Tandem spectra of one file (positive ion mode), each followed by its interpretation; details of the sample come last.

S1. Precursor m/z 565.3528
strong (>30%): 119.086 [C9H11+] 331.190 [C20H27O4+] 565.352 [C35H49O6+ (precursor)]
medium (5-30%): 81.071 [C6H9+] 95.086 [C7H11+] 105.070 [C8H9+] 107.086 [C8H11+] 109.101 [C8H13+] 131.086 [C10H11+] 133.101 [C10H13+] 137.096 [C9H13O+] 145.101 [C11H13+] 151.112 [C10H15O+] 161.132 [C12H17+] 173.132 [C13H17+] 179.070 [C10H11O3+] 179.106 [C11H15O2+] 189.164 [C14H21+] 217.159 [C15H21O+] 289.143 [C17H21O4+] 333.204 341.173
weak (<5%): 69.071 [C5H9+] 93.070 [C7H9+] 147.117 [C11H15+] 163.075 [C10H11O2+] 205.159 [C14H21O+] 547.339
Assignment: Ion formula probably C35H49O6+. Estimated probability 0.77. Energy setting: 27.5.

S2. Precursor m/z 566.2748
strong (>30%): 91.055 [C7H7+] 134.096 [C9H12N+] 209.132 [C16H17+] 210.112 [C11H16NO3+] 566.274 [C32H40NO8+ (precursor)]
medium (5-30%): 119.049 [C8H7O+] 155.085 [C12H11+] 165.070 [C13H9+] 167.085 [C13H11+] 179.085 [C14H11+] 180.093 [C14H12+•] 181.101 [C14H13+] 193.101 [C15H13+] 194.109 [C15H14+•] 211.111 [C15H15O+] 222.104 237.127 [C17H17O+] 253.122 [C17H17O2+] 478.255 506.253 [C30H36NO6+]
weak (<5%): 195.117 [C15H15+] 207.117 208.125 219.117 [C17H15+] 297.148 [C19H21O3+]
Assignment: The ion is C32H40NO8+. Estimated probability 0.97. Energy setting: 27.5.

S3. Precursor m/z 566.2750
strong (>30%): 91.055 [C7H7+] 134.097 [C9H12N+] 209.133 [C16H17+] 210.112 [C11H16NO3+] 566.274 [C32H40NO8+ (precursor)]
medium (5-30%): 119.049 [C8H7O+] 165.070 [C13H9+] 167.086 [C13H11+] 179.085 [C14H11+] 180.093 [C14H12+•] 181.101 [C14H13+] 193.102 [C15H13+] 194.108 [C15H14+•] 195.117 [C15H15+] 204.094 207.117 [C16H15+] 208.125 211.112 [C15H15O+] 219.117 [C17H15+] 222.103 [C16H14O+•] 225.127 [C16H17O+] 237.128 [C17H17O+] 253.122 [C17H17O2+] 478.258 [C29H36NO5+] 506.254 [C30H36NO6+]
weak (<5%): 195.081 239.142 297.148
Assignment: The ion is C32H40NO8+. Estimated probability 0.97. Energy setting: 27.5.

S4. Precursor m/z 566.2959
strong (>30%): 241.158 [C17H21O+] 255.175 [C18H23O+] 269.154 [C18H21O2+] 283.169 [C19H23O2+] 301.180 [C19H25O3+] 311.164 [C20H23O3+] 329.174 [C20H25O4+] 343.191 [C21H27O4+] 371.186 [C22H27O5+] 389.196 [C22H29O6+] 403.213 [C23H31O6+] 431.205 489.248 [C27H37O8+] 566.300 [C29H44NO10+ (precursor)]
medium (5-30%): 101.060 [C5H9O2+] 143.086 [C11H11+] 157.102 [C12H13+] 185.096 [C13H13O+] 199.112 [C14H15O+] 211.148 [C16H19+] 223.148 [C17H19+] 225.091 [C15H13O2+] 239.143 [C17H19O+] 251.143 [C18H19O+] 259.170 [C17H23O2+] 265.159 [C19H21O+] 293.153 549.270 [C29H41O10+]
Assignment: Likely formula C29H40O10 ([M+NH4]+, ion C29H44NO10+). Estimated probability 0.77. Energy setting: 27.5.
Possible structures for C29H40O10 [M+NH4]+ (probability): Ajugamarin A 1, CC=C(C)C(=O)OC1CCC2(CO2)C2(COC(C)=O)C(OC(C)=O)CC(C)C(C)(CC(O)C3=CC(=O)OC3)C12 (20%); something else (80%)

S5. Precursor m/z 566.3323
strong (>30%): 119.086 [C9H11+] 143.086 [C11H11+] 183.117 [C14H15+] 263.180 [C20H23+] 281.190 [C20H25O+] 341.212 [C22H29O3+]
medium (5-30%): 95.086 [C7H11+] 105.070 [C8H9+] 107.085 [C8H11+] 131.086 [C10H11+] 132.959 133.102 [C10H13+] 145.101 [C11H13+] 157.101 [C12H13+] 169.101 [C13H13+] 171.116 [C13H15+] 173.132 [C13H17+] 185.132 [C14H17+] 187.148 [C14H19+] 195.117 [C15H15+] 207.117 [C16H15+] 221.132 [C17H17+] 239.143 [C17H19O+] 253.195 [C19H25+] 299.201 [C20H27O2+] 359.222 [C22H31O4+] 401.232 [C24H33O5+] 461.259
Assignment: Likely formula C30H44O9 ([M+NH4]+, ion C30H48NO9+). Likely class: Prenol lipids. Estimated probability 0.99. Energy setting: 27.5.
Possible structures for C30H44O9 [M+NH4]+ (probability): C=C1C(O)CC(OC(C)=O)C2(C)C(OC(C)=O)C(OC(C)=O)C3=C(C)CCC(C(OC(=O)C(C)C)C12)C3(C)C (19%); C=C1C(OC(C)=O)CCC2(C)C(O)C(OC(C)=O)C3=C(C)CC(OC(=O)C(C)C)C(C(OC(C)=O)C12)C3(C)C (in silico) (3%); something else (78%)

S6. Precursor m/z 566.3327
strong (>30%): 119.086 [C9H11+] 133.101 [C10H13+] 145.101 [C11H13+] 265.195 [C20H25+] 385.238 [C24H33O4+]
medium (5-30%): 81.071 [C6H9+] 91.055 [C7H7+] 93.071 [C7H9+] 95.050 [C6H7O+] 95.086 [C7H11+] 105.070 [C8H9+] 107.086 [C8H11+] 109.102 [C8H13+] 121.101 [C9H13+] 135.080 [C9H11O+] 147.117 [C11H15+] 157.101 [C12H13+] 159.117 [C12H15+] 161.096 [C11H13O+] 163.111 [C11H15O+] 171.117 [C13H15+] 181.101 [C14H13+] 183.117 [C14H15+] 195.118 [C15H15+] 197.133 [C15H17+] 209.132 [C16H17+] 223.149 [C17H19+] 283.206 [C20H27O+]
Assignment: Likely formula C30H44O9 ([M+NH4]+, ion C30H48NO9+). Likely class: Prenol lipids. Estimated probability 0.99. Energy setting: 27.5.
Possible structures for C30H44O9 [M+NH4]+ (probability): C=C1C(OC(C)=O)CCC2(C)CC(OC(C)=O)C3=C(C)CC(OC(=O)C(C)CO)C(C(OC(C)=O)C12)C3(C)C (in silico) (12%); something else (88%)

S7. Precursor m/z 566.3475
strong (>30%): 107.049 [C7H7O+] 194.118 [C11H16NO2+] 506.326 [C32H44NO4+] 566.348 [C34H48NO6+ (precursor)]
medium (5-30%): 134.096 [C9H12N+] 149.060 [C9H9O2+] 474.301 [C31H40NO3+]
weak (<5%): 79.055 [C6H7+] 119.086 [C9H11+] 192.102 [C11H14NO2+]
Assignment: Likely formula C34H47NO6 ([M+H]+, ion C34H48NO6+). Likely class: Prenol lipids. Estimated probability 0.95. Energy setting: 27.5.

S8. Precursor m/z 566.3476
strong (>30%): 107.050 [C7H7O+] 194.118 [C11H16NO2+] 506.327 [C32H44NO4+]
medium (5-30%): 79.055 [C6H7+] 134.096 [C9H12N+] 149.060 [C9H9O2+] 474.299 [C31H40NO3+] 566.347 [C34H48NO6+ (precursor)]
weak (<5%): 119.086 [C9H11+]
Assignment: Likely formula C34H47NO6 ([M+H]+, ion C34H48NO6+). Likely class: Prenol lipids. Estimated probability 0.95. Energy setting: 27.5.

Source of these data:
Organism listed for the study: Taxus wallichiana var. chinensis
Instrument: Q Exactive
Study: Reference metabolome of Taxus wallichiana var. chinensis, several tissues, redundant spectra removed
